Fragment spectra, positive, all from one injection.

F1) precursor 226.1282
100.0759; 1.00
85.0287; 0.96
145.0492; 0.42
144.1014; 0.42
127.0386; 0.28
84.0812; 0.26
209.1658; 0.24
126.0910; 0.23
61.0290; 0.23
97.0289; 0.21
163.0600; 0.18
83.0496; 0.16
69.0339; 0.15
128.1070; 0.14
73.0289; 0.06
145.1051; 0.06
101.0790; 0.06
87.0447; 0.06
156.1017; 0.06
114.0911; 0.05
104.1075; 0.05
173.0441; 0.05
The ion is C8H20NO6+. Class: Organooxygen compounds. Observed at 111 s.
Peak formulas, by exact mass: 61.0290 C2H5O2+; 69.0339 C4H5O+; 73.0289 C3H5O2+; 83.0496 C5H7O+; 85.0287 C4H5O2+; 87.0447 C4H7O2+; 97.0289 C5H5O2+; 127.0386 C6H7O3+ loss of C2H13NO3; 145.0492 C6H9O4+ loss of C2H11NO2; 163.0600 C6H11O5+ loss of C2H9NO

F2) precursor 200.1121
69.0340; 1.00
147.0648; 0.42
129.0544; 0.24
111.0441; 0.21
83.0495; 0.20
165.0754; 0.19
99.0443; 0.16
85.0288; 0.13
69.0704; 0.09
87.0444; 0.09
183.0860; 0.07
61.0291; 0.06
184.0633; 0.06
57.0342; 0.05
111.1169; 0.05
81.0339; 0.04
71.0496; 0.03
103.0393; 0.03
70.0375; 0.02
Level 3: C6H14O6 | [M+NH4]+ | Mannitol or isomer | OCC(O)C(O)C(O)C(O)CO. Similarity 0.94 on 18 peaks. Observed at 114 s.
Peak formulas, by exact mass: 57.0342 C3H5O+; 61.0291 C2H5O2+; 69.0340 C4H5O+; 71.0496 C4H7O+; 81.0339 C5H5O+; 83.0495 C5H7O+; 85.0288 C4H5O2+; 87.0444 C4H7O2+; 99.0443 C5H7O2+; 103.0393 C4H7O3+ loss of C2H11NO3; 111.0441 C6H7O2+ loss of H11NO4; 129.0544 C6H9O3+ loss of H9NO3; 147.0648 C6H11O4+ loss of 2 H2O + NH3; 165.0754 C6H13O5+ loss of H2O + NH3; 183.0860 C6H15O6+ loss of NH3

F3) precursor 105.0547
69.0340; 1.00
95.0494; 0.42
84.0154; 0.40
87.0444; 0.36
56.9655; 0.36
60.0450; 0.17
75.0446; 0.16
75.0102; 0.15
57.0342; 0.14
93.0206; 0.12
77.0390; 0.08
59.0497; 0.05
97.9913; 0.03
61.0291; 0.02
The ion is C4H9O3+. Another ion of the same compound would help confirm this. Observed at 117 s.
Peak formulas, by exact mass: 57.0342 C3H5O+ loss of CH4O2; 59.0497 C3H7O+ loss of CH2O2; 69.0340 C4H5O+ loss of 2 H2O; 75.0446 C3H7O2+ loss of CH2O; 87.0444 C4H7O2+ loss of H2O

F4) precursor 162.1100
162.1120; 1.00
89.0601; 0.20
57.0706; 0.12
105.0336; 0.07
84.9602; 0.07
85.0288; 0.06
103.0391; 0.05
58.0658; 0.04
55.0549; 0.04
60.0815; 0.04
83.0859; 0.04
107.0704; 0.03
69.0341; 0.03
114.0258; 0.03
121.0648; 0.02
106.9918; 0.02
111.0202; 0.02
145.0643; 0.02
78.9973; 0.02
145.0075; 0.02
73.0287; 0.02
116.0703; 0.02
The ion is C7H16NO3+. Observed at 117 s.
Peak formulas, by exact mass: 55.0549 C4H7+; 57.0706 C4H9+; 58.0658 C3H8N+; 60.0815 C3H10N+; 69.0341 C4H5O+ loss of C3H11NO2; 73.0287 C3H5O2+ loss of C4H11NO; 83.0859 C6H11+ loss of CH5NO3; 85.0288 C4H5O2+ loss of C3H11NO; 89.0601 C4H9O2+ loss of C3H7NO; 103.0391 C4H7O3+ loss of C3H9N; 107.0704 C4H11O3+ loss of C3H5N; 116.0703 C5H10NO2+ loss of C2H6O; 162.1120 C7H16NO3+ precursor

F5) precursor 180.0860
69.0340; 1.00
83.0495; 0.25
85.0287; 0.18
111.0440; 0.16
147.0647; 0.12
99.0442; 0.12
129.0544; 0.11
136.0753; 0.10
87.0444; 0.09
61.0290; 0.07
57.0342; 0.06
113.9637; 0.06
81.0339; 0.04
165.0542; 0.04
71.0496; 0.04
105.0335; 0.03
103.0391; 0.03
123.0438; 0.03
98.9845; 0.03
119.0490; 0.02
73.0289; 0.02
The ion is C6H14NO5+. Observed at 120 s.
Peak formulas, by exact mass: 57.0342 C3H5O+; 61.0290 C2H5O2+; 69.0340 C4H5O+; 81.0339 C5H5O+ loss of CH9NO4; 83.0495 C5H7O+ loss of CH7NO4; 85.0287 C4H5O2+ loss of C2H9NO3; 87.0444 C4H7O2+ loss of C2H7NO3; 99.0442 C5H7O2+ loss of CH7NO3

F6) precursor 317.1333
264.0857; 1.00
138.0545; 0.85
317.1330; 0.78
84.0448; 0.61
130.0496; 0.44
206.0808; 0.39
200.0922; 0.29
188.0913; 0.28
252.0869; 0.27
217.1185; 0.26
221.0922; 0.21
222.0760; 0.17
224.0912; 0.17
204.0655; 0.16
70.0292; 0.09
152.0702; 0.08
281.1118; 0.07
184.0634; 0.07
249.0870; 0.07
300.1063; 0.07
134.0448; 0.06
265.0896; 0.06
C13H21N2O7+; most likely C13H20N2O7 as [M+H]+. No structure assigned. Observed at 121 s.
Peak formulas, by exact mass: 70.0292 C3H4NO+; 84.0448 C4H6NO+; 130.0496 C5H8NO3+; 134.0448 C4H8NO4+; 138.0545 C7H8NO2+; 152.0702 C8H10NO2+; 188.0913 C8H14NO4+; 200.0922 C9H14NO4+; 204.0655 C11H10NO3+; 206.0808 C11H12NO3+; 217.1185 C9H17N2O4+; 221.0922 C11H13N2O3+ loss of C2H8O4; 222.0760 C11H12NO4+ loss of C2H9NO3; 224.0912 C11H14NO4+ loss of C2H7NO3; 249.0870 C12H13N2O4+ loss of CH8O3; 252.0869 C12H14NO5+ loss of CH7NO2; 264.0857 C13H14NO5+ loss of 2 H2O + NH3; 281.1118 C13H17N2O5+ loss of 2 H2O; 300.1063 C13H18NO7+ loss of NH3; 317.1330 C13H21N2O7+ precursor
Candidates for C13H20N2O7 [M+H]+, with the chance of each: COC1=C(NC(CCC(N)=O)C(=O)O)CC(O)(CO)CC1=O 21%; not listed 79%

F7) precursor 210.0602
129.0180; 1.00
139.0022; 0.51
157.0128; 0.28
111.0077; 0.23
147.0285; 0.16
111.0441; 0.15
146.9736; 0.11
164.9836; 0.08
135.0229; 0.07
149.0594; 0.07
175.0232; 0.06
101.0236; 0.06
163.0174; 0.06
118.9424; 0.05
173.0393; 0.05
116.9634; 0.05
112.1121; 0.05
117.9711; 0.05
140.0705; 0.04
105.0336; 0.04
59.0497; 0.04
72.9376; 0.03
C6H12NO7+; most likely C6H8O7 as [M+NH4]+. No structure assigned. Observed at 123 s.
Peak formulas, by exact mass: 101.0236 C4H5O3+; 111.0077 C5H3O3+ loss of CH9NO4; 129.0180 C5H5O4+ loss of CH7NO3; 147.0285 C5H7O5+ loss of CH5NO2; 157.0128 C6H5O5+ loss of 2 H2O + NH3; 175.0232 C6H7O6+ loss of H2O + NH3
Candidates for C6H8O7 [M+NH4]+, with the chance of each: Citric acid, O=C(O)CC(O)(CC(=O)O)C(=O)O 48%; 2-(dioxiran-3-ylmethyl)-2-hydroxybutanedioic acid, O=C(O)CC(O)(CC1OO1)C(=O)O 4%; 2-[(3R)-3,5,5-trihydroxy-2-oxooxolan-3-yl]acetic acid, O=C(O)CC1(O)CC(O)(O)OC1=O 3%; not listed 45%

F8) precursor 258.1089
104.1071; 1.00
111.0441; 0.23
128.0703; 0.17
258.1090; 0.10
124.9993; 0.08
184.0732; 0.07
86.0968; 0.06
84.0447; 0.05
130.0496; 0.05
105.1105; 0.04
Formula C8H21NO6P, ion [M]+. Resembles Glycero-3-phosphocholine (C[N+](C)(C)CCOP(=O)(O)OCC(O)CO) but not peak for peak; possibly an isomer. Belongs to Lipids and lipid-like molecules > Glycerophospholipids. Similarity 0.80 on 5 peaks. Observed at 128 s.
Peak formulas, by exact mass: 86.0968 C5H12N+; 104.1071 C5H14NO+; 124.9993 C2H6O4P+; 184.0732 C5H15NO4P+ loss of C3H6O2; 258.1090 C8H21NO6P+ precursor

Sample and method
The study covers: Bacteria, Fungi
Instrument: Q Exactive Plus
Setting: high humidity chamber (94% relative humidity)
Material: building material coupon swab
Project: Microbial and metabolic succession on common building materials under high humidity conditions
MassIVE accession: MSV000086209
